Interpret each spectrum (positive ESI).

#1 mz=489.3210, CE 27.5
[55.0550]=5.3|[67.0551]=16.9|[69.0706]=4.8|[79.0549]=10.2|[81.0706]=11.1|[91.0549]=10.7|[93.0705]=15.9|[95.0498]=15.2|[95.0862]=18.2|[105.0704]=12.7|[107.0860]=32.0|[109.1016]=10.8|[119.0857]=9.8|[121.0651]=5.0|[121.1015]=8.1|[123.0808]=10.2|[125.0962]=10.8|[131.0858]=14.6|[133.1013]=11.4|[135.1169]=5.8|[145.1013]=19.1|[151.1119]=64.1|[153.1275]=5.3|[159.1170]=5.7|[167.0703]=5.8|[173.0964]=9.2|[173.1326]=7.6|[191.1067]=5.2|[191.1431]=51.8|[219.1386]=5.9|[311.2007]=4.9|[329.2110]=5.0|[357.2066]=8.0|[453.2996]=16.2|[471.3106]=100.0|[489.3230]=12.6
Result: Level 3: related to the [M+H]+ ion of Ergosta-7,24(28)-dien-6-one, 2,3,14,20,22-pentahydroxy-, (2beta,3beta,5beta,22R)-, C=C(CC(O)C(C)(O)C1CCC2(O)C3=CC(=O)C4CC(O)C(O)CC4(C)C3CCC12C)C(C)C, with +C (+12.0000 Da). Likely C29H44O6, observed as [M+H]+. The link is tentative. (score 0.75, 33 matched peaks).
Annotated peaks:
- 55.0550 C4H7+
- 67.0551 C5H7+
- 69.0706 C5H9+
- 79.0549 C6H7+
- 81.0706 C6H9+
- 91.0549 C7H7+
- 93.0705 C7H9+
- 95.0498 C6H7O+
- 95.0862 C7H11+
- 105.0704 C8H9+
- 107.0860 C8H11+
- 119.0857 C9H11+
- 121.1015 C9H13+
- 123.0808 C8H11O+
- 131.0858 C10H11+
- 133.1013 C10H13+
- 145.1013 C11H13+
- 151.1119 C10H15O+
- 159.1170 C12H15+
- 173.0964 C12H13O+
- 173.1326 C13H17+
- 191.1067 C12H15O2+
- 191.1431 C13H19O+
- 219.1386 C14H19O2+
- 311.2007 C21H27O2+
- 329.2110 C21H29O3+
- 357.2066 C22H29O4+
- 453.2996 C29H41O4+ (loss of 2 H2O)
- 471.3106 C29H43O5+ (loss of H2O)
- 489.3230 precursor

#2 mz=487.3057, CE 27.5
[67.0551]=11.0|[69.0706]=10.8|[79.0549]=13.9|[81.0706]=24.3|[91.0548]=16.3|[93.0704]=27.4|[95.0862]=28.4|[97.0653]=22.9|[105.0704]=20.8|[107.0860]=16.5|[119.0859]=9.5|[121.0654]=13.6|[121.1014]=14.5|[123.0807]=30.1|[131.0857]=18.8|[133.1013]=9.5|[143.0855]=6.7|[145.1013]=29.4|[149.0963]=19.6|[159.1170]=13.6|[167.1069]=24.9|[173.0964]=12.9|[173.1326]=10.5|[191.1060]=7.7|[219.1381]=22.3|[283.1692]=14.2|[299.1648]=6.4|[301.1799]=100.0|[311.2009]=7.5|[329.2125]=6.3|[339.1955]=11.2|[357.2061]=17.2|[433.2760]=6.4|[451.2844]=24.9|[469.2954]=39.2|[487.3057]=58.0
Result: Composition C29H43O6+; not identified further.
Annotated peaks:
- 67.0551 C5H7+
- 69.0706 C5H9+
- 79.0549 C6H7+
- 81.0706 C6H9+
- 91.0548 C7H7+
- 93.0704 C7H9+
- 95.0862 C7H11+
- 97.0653 C6H9O+
- 105.0704 C8H9+
- 107.0860 C8H11+
- 119.0859 C9H11+
- 121.0654 C8H9O+
- 121.1014 C9H13+
- 123.0807 C8H11O+
- 131.0857 C10H11+
- 133.1013 C10H13+
- 143.0855 C11H11+
- 145.1013 C11H13+
- 149.0963 C10H13O+
- 159.1170 C12H15+
- 167.1069 C10H15O2+
- 173.0964 C12H13O+
- 173.1326 C13H17+
- 219.1381 C14H19O2+
- 283.1692 C19H23O2+
- 299.1648 C19H23O3+
- 301.1799 C19H25O3+
- 311.2009 C21H27O2+
- 329.2125 C21H29O3+
- 339.1955 C22H27O3+
- 357.2061 C22H29O4+
- 433.2760 C29H37O3+ (loss of 3 H2O)
- 451.2844 C29H39O4+ (loss of 2 H2O)
- 469.2954 C29H41O5+ (loss of H2O)
- 487.3057 precursor

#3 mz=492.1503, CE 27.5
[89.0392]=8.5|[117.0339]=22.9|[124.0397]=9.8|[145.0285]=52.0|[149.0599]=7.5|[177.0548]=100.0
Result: Tentative composition C23H26NO11+.
Annotated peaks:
- 89.0392 C7H5+
- 117.0339 C8H5O+
- 124.0397 C6H6NO2+
- 145.0285 C9H5O2+
- 149.0599 C9H9O2+
- 177.0548 C10H9O3+

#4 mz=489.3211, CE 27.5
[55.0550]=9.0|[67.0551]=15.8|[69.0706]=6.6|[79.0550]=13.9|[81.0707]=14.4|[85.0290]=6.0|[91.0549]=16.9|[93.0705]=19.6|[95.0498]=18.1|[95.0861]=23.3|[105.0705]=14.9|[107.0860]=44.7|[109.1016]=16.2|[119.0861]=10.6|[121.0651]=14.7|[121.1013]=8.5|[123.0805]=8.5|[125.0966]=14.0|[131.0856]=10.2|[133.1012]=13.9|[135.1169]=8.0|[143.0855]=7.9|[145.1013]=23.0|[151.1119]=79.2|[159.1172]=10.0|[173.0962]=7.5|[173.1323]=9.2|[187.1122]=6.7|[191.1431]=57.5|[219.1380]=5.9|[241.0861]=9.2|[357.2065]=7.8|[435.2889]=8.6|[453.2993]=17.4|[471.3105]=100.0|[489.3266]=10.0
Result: Composition C29H45O6+; not identified further.
Annotated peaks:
- 55.0550 C4H7+
- 67.0551 C5H7+
- 69.0706 C5H9+
- 79.0550 C6H7+
- 81.0707 C6H9+
- 85.0290 C4H5O2+
- 91.0549 C7H7+
- 93.0705 C7H9+
- 95.0498 C6H7O+
- 95.0861 C7H11+
- 105.0705 C8H9+
- 107.0860 C8H11+
- 109.1016 C8H13+
- 119.0861 C9H11+
- 121.0651 C8H9O+
- 121.1013 C9H13+
- 123.0805 C8H11O+
- 125.0966 C8H13O+
- 131.0856 C10H11+
- 133.1012 C10H13+
- 135.1169 C10H15+
- 143.0855 C11H11+
- 145.1013 C11H13+
- 151.1119 C10H15O+
- 159.1172 C12H15+
- 173.0962 C12H13O+
- 173.1323 C13H17+
- 187.1122 C13H15O+
- 191.1431 C13H19O+
- 219.1380 C14H19O2+
- 241.0861 C15H13O3+
- 357.2065 C22H29O4+
- 435.2889 C29H39O3+ (loss of 3 H2O)
- 471.3105 C29H43O5+ (loss of H2O)
- 489.3266 precursor

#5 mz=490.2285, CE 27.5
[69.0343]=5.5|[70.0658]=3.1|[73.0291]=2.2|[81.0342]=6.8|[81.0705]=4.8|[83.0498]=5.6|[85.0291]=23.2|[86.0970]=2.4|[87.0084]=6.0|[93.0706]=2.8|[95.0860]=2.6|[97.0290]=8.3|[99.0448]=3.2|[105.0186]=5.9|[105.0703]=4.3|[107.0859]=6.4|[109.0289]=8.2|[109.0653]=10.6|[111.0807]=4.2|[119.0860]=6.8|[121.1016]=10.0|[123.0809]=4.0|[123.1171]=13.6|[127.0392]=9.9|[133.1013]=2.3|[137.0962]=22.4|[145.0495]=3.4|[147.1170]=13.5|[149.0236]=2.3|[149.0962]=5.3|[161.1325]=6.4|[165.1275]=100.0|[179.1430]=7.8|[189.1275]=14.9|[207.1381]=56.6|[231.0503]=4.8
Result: Likely formula C22H32O11 ([M+NH4]+, ion C22H36NO11+).
Annotated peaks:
- 69.0343 C4H5O+
- 81.0342 C5H5O+
- 81.0705 C6H9+
- 83.0498 C5H7O+
- 85.0291 C4H5O2+
- 87.0084 C3H3O3+
- 97.0290 C5H5O2+
- 105.0186 C3H5O4+
- 105.0703 C8H9+
- 107.0859 C8H11+
- 109.0289 C6H5O2+
- 109.0653 C7H9O+
- 111.0807 C7H11O+
- 119.0860 C9H11+
- 121.1016 C9H13+
- 123.0809 C8H11O+
- 123.1171 C9H15+
- 127.0392 C6H7O3+
- 137.0962 C9H13O+
- 147.1170 C11H15+
- 149.0962 C10H13O+
- 161.1325 C12H17+
- 165.1275 C11H17O+
- 179.1430 C12H19O+
- 189.1275 C13H17O+
- 207.1381 C13H19O2+
- 231.0503 C9H11O7+

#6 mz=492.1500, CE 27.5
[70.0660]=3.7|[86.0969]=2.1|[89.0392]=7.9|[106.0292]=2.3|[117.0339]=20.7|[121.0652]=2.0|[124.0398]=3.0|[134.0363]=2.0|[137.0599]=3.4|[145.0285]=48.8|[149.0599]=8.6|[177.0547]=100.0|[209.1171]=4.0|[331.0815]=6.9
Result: Tentative composition C23H26NO11+.
Annotated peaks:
- 89.0392 C7H5+
- 117.0339 C8H5O+
- 145.0285 C9H5O2+
- 149.0599 C9H9O2+
- 177.0547 C10H9O3+
- 209.1171 C12H17O3+
- 331.0815 C17H15O7+

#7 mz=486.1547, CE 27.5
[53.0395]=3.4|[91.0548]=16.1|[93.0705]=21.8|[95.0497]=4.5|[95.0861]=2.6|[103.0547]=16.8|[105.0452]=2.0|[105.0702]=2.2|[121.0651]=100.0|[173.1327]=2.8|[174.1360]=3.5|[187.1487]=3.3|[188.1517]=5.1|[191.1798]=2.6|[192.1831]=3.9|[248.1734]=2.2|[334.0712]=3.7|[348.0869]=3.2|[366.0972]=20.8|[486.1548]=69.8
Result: Likely formula C28H23NO7 ([M+H]+, ion C28H24NO7+).
Structure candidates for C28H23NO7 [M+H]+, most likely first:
- COc1cc(-c2c3c(cc4cc(OC)c(O)cc24)C(=O)N(CCc2ccc(O)cc2)C3=O)ccc1O: 0.43
- something else: 0.57
Annotated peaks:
- 91.0548 C7H7+
- 93.0705 C7H9+
- 95.0497 C6H7O+
- 103.0547 C8H7+
- 121.0651 C8H9O+
- 366.0972 C20H16NO6+
- 486.1548 precursor

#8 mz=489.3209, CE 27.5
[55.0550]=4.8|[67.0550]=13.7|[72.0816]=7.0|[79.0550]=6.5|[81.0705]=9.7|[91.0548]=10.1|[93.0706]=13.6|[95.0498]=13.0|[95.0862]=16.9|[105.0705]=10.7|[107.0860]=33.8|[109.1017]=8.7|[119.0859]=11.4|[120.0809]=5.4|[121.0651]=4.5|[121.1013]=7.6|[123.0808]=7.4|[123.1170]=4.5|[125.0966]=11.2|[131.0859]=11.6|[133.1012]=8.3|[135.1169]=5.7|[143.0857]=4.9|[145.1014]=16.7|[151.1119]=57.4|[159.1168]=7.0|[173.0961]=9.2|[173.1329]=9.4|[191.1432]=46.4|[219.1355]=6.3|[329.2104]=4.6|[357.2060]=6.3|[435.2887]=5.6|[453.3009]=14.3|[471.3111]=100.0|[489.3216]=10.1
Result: Composition C29H45O6+; not identified further.
Annotated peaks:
- 55.0550 C4H7+
- 67.0550 C5H7+
- 79.0550 C6H7+
- 81.0705 C6H9+
- 91.0548 C7H7+
- 93.0706 C7H9+
- 95.0498 C6H7O+
- 95.0862 C7H11+
- 105.0705 C8H9+
- 107.0860 C8H11+
- 109.1017 C8H13+
- 119.0859 C9H11+
- 121.0651 C8H9O+
- 121.1013 C9H13+
- 123.0808 C8H11O+
- 123.1170 C9H15+
- 125.0966 C8H13O+
- 131.0859 C10H11+
- 133.1012 C10H13+
- 135.1169 C10H15+
- 143.0857 C11H11+
- 145.1014 C11H13+
- 151.1119 C10H15O+
- 159.1168 C12H15+
- 173.0961 C12H13O+
- 173.1329 C13H17+
- 191.1432 C13H19O+
- 357.2060 C22H29O4+
- 453.3009 C29H41O4+ (loss of 2 H2O)
- 471.3111 C29H43O5+ (loss of H2O)
- 489.3216 precursor

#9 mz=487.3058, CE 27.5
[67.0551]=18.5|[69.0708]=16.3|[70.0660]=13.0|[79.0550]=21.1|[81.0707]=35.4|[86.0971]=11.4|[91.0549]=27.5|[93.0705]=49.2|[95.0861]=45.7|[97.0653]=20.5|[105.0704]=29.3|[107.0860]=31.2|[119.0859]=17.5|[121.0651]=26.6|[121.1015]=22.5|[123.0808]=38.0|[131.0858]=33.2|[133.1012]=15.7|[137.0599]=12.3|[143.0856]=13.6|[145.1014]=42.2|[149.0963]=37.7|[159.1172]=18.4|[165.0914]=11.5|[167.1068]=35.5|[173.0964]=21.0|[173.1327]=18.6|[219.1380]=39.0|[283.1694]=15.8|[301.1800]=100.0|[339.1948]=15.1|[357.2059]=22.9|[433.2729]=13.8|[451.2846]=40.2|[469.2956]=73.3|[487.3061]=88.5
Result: Level 4: C29H43O6+.
Annotated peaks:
- 67.0551 C5H7+
- 69.0708 C5H9+
- 79.0550 C6H7+
- 81.0707 C6H9+
- 91.0549 C7H7+
- 93.0705 C7H9+
- 95.0861 C7H11+
- 97.0653 C6H9O+
- 105.0704 C8H9+
- 107.0860 C8H11+
- 119.0859 C9H11+
- 121.0651 C8H9O+
- 121.1015 C9H13+
- 123.0808 C8H11O+
- 131.0858 C10H11+
- 133.1012 C10H13+
- 137.0599 C8H9O2+
- 143.0856 C11H11+
- 145.1014 C11H13+
- 149.0963 C10H13O+
- 159.1172 C12H15+
- 165.0914 C10H13O2+
- 167.1068 C10H15O2+
- 173.0964 C12H13O+
- 173.1327 C13H17+
- 219.1380 C14H19O2+
- 283.1694 C19H23O2+
- 301.1800 C19H25O3+
- 357.2059 C22H29O4+
- 451.2846 C29H39O4+ (loss of 2 H2O)
- 469.2956 C29H41O5+ (loss of H2O)
- 487.3061 precursor

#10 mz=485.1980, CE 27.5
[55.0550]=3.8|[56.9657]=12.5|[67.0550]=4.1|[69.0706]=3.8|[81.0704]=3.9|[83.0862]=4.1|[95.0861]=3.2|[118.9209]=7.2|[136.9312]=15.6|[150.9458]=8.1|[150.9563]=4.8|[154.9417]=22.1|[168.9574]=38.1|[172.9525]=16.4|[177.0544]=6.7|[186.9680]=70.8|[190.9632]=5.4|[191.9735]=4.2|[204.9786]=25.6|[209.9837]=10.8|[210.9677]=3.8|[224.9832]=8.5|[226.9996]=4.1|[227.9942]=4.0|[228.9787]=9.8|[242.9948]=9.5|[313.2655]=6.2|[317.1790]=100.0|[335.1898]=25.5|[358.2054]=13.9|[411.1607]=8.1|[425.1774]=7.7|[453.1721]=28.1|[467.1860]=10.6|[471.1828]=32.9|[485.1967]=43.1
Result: Unknown.

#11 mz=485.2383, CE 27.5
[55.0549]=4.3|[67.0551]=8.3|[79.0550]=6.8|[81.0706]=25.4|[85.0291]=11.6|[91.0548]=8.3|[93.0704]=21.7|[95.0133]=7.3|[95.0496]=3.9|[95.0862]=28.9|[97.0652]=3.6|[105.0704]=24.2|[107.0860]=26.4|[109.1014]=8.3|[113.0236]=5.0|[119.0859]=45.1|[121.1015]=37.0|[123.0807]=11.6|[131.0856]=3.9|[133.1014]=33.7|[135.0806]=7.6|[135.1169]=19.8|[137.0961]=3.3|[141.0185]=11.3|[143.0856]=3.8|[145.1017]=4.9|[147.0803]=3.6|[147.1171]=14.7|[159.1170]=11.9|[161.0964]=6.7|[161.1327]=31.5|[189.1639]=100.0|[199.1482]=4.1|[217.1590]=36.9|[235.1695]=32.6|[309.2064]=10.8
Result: Composition C24H37O10+; not identified further.
Annotated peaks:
- 55.0549 C4H7+
- 67.0551 C5H7+
- 79.0550 C6H7+
- 81.0706 C6H9+
- 85.0291 C4H5O2+
- 91.0548 C7H7+
- 93.0704 C7H9+
- 95.0133 C5H3O2+
- 95.0862 C7H11+
- 105.0704 C8H9+
- 107.0860 C8H11+
- 109.1014 C8H13+
- 113.0236 C5H5O3+
- 119.0859 C9H11+
- 121.1015 C9H13+
- 123.0807 C8H11O+
- 133.1014 C10H13+
- 135.0806 C9H11O+
- 135.1169 C10H15+
- 141.0185 C6H5O4+
- 145.1017 C11H13+
- 147.1171 C11H15+
- 159.1170 C12H15+
- 161.0964 C11H13O+
- 161.1327 C12H17+
- 189.1639 C14H21+
- 199.1482 C15H19+
- 217.1590 C15H21O+
- 235.1695 C15H23O2+
- 309.2064 C18H29O4+

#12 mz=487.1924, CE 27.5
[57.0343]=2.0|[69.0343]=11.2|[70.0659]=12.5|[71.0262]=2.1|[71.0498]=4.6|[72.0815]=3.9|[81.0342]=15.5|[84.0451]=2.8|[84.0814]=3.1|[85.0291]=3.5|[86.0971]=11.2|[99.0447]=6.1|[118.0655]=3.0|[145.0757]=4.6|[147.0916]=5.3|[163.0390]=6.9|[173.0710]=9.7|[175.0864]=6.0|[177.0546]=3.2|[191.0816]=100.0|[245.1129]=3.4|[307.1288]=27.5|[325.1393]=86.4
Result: Composition C21H31N2O11+; not identified further.
Annotated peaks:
- 69.0343 C4H5O+
- 70.0659 C4H8N+
- 71.0498 C4H7O+
- 81.0342 C5H5O+
- 86.0971 C5H12N+
- 99.0447 C5H7O2+
- 145.0757 C9H9N2+
- 147.0916 C9H11N2+
- 163.0390 C9H7O3+
- 173.0710 C10H9N2O+
- 175.0864 C10H11N2O+
- 191.0816 C10H11N2O2+
- 307.1288 C15H19N2O5+
- 325.1393 C15H21N2O6+

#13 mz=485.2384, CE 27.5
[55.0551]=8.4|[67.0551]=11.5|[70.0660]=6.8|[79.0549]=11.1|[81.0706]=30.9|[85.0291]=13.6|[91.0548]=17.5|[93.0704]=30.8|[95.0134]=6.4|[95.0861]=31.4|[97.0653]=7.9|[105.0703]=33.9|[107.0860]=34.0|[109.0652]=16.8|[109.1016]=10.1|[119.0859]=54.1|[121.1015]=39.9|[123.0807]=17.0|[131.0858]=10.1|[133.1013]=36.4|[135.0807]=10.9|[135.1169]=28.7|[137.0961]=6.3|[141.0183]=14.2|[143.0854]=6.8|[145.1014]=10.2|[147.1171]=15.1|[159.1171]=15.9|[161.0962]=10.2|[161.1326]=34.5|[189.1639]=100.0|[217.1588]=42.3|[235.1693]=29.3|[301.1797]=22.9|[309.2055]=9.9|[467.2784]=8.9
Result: Composition C24H37O10+; not identified further.
Annotated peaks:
- 55.0551 C4H7+
- 67.0551 C5H7+
- 79.0549 C6H7+
- 81.0706 C6H9+
- 85.0291 C4H5O2+
- 91.0548 C7H7+
- 93.0704 C7H9+
- 95.0134 C5H3O2+
- 95.0861 C7H11+
- 97.0653 C6H9O+
- 105.0703 C8H9+
- 107.0860 C8H11+
- 109.0652 C7H9O+
- 109.1016 C8H13+
- 119.0859 C9H11+
- 121.1015 C9H13+
- 123.0807 C8H11O+
- 131.0858 C10H11+
- 133.1013 C10H13+
- 135.0807 C9H11O+
- 135.1169 C10H15+
- 137.0961 C9H13O+
- 141.0183 C6H5O4+
- 143.0854 C11H11+
- 145.1014 C11H13+
- 147.1171 C11H15+
- 159.1171 C12H15+
- 161.0962 C11H13O+
- 161.1326 C12H17+
- 189.1639 C14H21+
- 217.1588 C15H21O+
- 235.1693 C15H23O2+
- 301.1797 C19H25O3+

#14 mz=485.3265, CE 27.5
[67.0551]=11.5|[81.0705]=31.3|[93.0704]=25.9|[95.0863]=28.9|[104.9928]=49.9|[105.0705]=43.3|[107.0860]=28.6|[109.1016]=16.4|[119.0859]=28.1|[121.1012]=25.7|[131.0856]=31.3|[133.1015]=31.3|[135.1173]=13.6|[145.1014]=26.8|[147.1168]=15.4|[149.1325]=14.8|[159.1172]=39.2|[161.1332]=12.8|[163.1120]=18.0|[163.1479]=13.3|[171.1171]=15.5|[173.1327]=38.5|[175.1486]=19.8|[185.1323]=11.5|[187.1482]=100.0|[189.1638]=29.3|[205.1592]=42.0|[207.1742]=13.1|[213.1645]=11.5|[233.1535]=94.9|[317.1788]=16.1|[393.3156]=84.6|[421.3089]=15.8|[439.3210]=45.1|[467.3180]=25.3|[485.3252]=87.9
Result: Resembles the [M+H-H2O]+ spectrum of Asiatic Acid (CC1CCC2(C(=O)O)CCC3(C)C(=CCC4C5(C)CC(O)C(O)C(C)(CO)C5CCC43C)C2C1C, m/z 471.3469); the precursor differs by +O -H2. That gives C30H45O5+. The scaffold is a hypothesis. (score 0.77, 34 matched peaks).
Annotated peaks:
- 67.0551 C5H7+
- 81.0705 C6H9+
- 93.0704 C7H9+
- 95.0863 C7H11+
- 105.0705 C8H9+
- 107.0860 C8H11+
- 109.1016 C8H13+
- 119.0859 C9H11+
- 121.1012 C9H13+
- 131.0856 C10H11+
- 133.1015 C10H13+
- 135.1173 C10H15+
- 145.1014 C11H13+
- 147.1168 C11H15+
- 149.1325 C11H17+
- 159.1172 C12H15+
- 161.1332 C12H17+
- 163.1120 C11H15O+
- 163.1479 C12H19+
- 171.1171 C13H15+
- 173.1327 C13H17+
- 175.1486 C13H19+
- 187.1482 C14H19+
- 189.1638 C14H21+
- 205.1592 C14H21O+
- 213.1645 C16H21+
- 233.1535 C15H21O2+
- 439.3210 C29H43O3+ (loss of CH2O2)
- 467.3180 C30H43O4+ (loss of H2O)
- 485.3252 precursor

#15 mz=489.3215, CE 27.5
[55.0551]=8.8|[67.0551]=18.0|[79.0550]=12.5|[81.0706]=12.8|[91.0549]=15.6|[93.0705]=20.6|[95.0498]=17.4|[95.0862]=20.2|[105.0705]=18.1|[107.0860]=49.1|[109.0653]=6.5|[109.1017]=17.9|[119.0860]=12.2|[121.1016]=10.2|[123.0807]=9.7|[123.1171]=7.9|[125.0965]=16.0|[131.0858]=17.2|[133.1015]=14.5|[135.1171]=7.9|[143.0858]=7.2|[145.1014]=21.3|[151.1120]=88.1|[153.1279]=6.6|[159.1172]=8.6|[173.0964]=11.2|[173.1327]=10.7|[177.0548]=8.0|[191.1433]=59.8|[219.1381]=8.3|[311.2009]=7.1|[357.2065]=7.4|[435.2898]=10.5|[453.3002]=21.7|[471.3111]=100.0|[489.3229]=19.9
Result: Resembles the [M+H]+ spectrum of Ergosta-7,24(28)-dien-6-one, 2,3,14,20,22-pentahydroxy-, (2beta,3beta,5beta,22R)- (C=C(CC(O)C(C)(O)C1CCC2(O)C3=CC(=O)C4CC(O)C(O)CC4(C)C3CCC12C)C(C)C, m/z 477.3211); the precursor differs by +C. Formula C29H44O6, [M+H]+. The link is tentative. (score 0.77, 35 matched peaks).
Annotated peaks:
- 55.0551 C4H7+
- 67.0551 C5H7+
- 79.0550 C6H7+
- 81.0706 C6H9+
- 91.0549 C7H7+
- 93.0705 C7H9+
- 95.0498 C6H7O+
- 95.0862 C7H11+
- 105.0705 C8H9+
- 107.0860 C8H11+
- 109.0653 C7H9O+
- 119.0860 C9H11+
- 121.1016 C9H13+
- 123.0807 C8H11O+
- 131.0858 C10H11+
- 133.1015 C10H13+
- 143.0858 C11H11+
- 145.1014 C11H13+
- 151.1120 C10H15O+
- 159.1172 C12H15+
- 173.0964 C12H13O+
- 173.1327 C13H17+
- 191.1433 C13H19O+
- 219.1381 C14H19O2+
- 311.2009 C21H27O2+
- 357.2065 C22H29O4+
- 435.2898 C29H39O3+ (loss of 3 H2O)
- 453.3002 C29H41O4+ (loss of 2 H2O)
- 471.3111 C29H43O5+ (loss of H2O)
- 489.3229 precursor

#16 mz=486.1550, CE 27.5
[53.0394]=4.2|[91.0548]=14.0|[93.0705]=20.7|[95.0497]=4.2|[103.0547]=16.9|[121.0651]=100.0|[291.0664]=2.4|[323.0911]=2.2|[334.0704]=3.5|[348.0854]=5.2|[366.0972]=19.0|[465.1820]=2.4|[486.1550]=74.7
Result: Likely formula C28H23NO7 ([M+H]+, ion C28H24NO7+).
Structure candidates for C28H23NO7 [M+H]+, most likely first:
- COc1cc(-c2c3c(cc4cc(OC)c(O)cc24)C(=O)N(CCc2ccc(O)cc2)C3=O)ccc1O: 0.43
- something else: 0.57
Annotated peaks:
- 53.0394 C4H5+
- 91.0548 C7H7+
- 93.0705 C7H9+
- 95.0497 C6H7O+
- 103.0547 C8H7+
- 121.0651 C8H9O+
- 366.0972 C20H16NO6+
- 486.1550 precursor

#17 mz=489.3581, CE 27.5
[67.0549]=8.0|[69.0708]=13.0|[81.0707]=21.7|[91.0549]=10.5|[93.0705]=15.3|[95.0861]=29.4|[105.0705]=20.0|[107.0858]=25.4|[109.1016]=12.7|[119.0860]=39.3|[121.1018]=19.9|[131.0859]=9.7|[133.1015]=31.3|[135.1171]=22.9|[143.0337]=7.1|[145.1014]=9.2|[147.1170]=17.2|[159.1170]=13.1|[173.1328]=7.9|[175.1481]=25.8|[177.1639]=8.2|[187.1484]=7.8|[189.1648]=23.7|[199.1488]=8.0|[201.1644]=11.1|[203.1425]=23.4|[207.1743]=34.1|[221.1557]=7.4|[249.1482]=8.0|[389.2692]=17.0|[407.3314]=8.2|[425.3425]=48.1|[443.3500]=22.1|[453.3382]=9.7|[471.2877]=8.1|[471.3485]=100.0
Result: Composition C30H49O5+; not identified further.
Annotated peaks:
- 67.0549 C5H7+
- 69.0708 C5H9+
- 81.0707 C6H9+
- 91.0549 C7H7+
- 93.0705 C7H9+
- 95.0861 C7H11+
- 105.0705 C8H9+
- 107.0858 C8H11+
- 109.1016 C8H13+
- 119.0860 C9H11+
- 121.1018 C9H13+
- 131.0859 C10H11+
- 133.1015 C10H13+
- 135.1171 C10H15+
- 143.0337 C6H7O4+
- 145.1014 C11H13+
- 147.1170 C11H15+
- 159.1170 C12H15+
- 173.1328 C13H17+
- 175.1481 C13H19+
- 177.1639 C13H21+
- 187.1484 C14H19+
- 189.1648 C14H21+
- 199.1488 C15H19+
- 201.1644 C15H21+
- 203.1425 C14H19O+
- 207.1743 C14H23O+
- 249.1482 C15H21O3+
- 389.2692 C24H37O4+
- 407.3314 C29H43O+ (loss of CH6O4)
- 425.3425 C29H45O2+ (loss of CH2O2 + H2O)
- 453.3382 C30H45O3+ (loss of 2 H2O)
- 471.3485 C30H47O4+ (loss of H2O)

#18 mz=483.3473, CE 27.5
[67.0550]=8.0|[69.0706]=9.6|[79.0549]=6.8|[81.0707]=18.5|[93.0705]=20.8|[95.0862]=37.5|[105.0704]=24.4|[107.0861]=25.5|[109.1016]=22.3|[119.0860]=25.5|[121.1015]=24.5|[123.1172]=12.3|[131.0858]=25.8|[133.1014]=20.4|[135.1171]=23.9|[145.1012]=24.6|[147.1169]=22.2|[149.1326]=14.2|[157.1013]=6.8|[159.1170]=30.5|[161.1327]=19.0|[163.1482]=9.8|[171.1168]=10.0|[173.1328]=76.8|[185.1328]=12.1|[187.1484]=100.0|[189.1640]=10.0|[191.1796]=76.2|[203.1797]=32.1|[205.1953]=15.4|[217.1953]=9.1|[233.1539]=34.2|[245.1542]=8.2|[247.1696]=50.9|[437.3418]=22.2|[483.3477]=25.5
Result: Level 3: related to the [M+H-H2O]+ ion of 3-O-acetyl-11-hydroxy-beta-boswellic acid, CC(=O)OC1CCC2(C)C(CCC3(C)C2C(O)C=C2C4C(C)C(C)CCC4(C)CCC23C)C1(C)C(=O)O, with -CH2 (-14.0157 Da). That gives C31H47O4+. The scaffold is a hypothesis.
Annotated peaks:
- 67.0550 C5H7+
- 69.0706 C5H9+
- 79.0549 C6H7+
- 81.0707 C6H9+
- 93.0705 C7H9+
- 95.0862 C7H11+
- 105.0704 C8H9+
- 107.0861 C8H11+
- 109.1016 C8H13+
- 119.0860 C9H11+
- 121.1015 C9H13+
- 123.1172 C9H15+
- 131.0858 C10H11+
- 133.1014 C10H13+
- 135.1171 C10H15+
- 145.1012 C11H13+
- 147.1169 C11H15+
- 149.1326 C11H17+
- 157.1013 C12H13+
- 159.1170 C12H15+
- 161.1327 C12H17+
- 163.1482 C12H19+
- 171.1168 C13H15+
- 173.1328 C13H17+
- 185.1328 C14H17+
- 187.1484 C14H19+
- 189.1640 C14H21+
- 191.1796 C14H23+
- 203.1797 C15H23+
- 205.1953 C15H25+
- 217.1953 C16H25+
- 233.1539 C15H21O2+
- 437.3418 C30H45O2+ (loss of CH2O2)
- 483.3477 precursor

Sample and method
Study organism: Bassia scoparia
Acquired on: Q Exactive
Study: Reference metabolome of Bassia scoparia, several tissues, redundant spectra removed
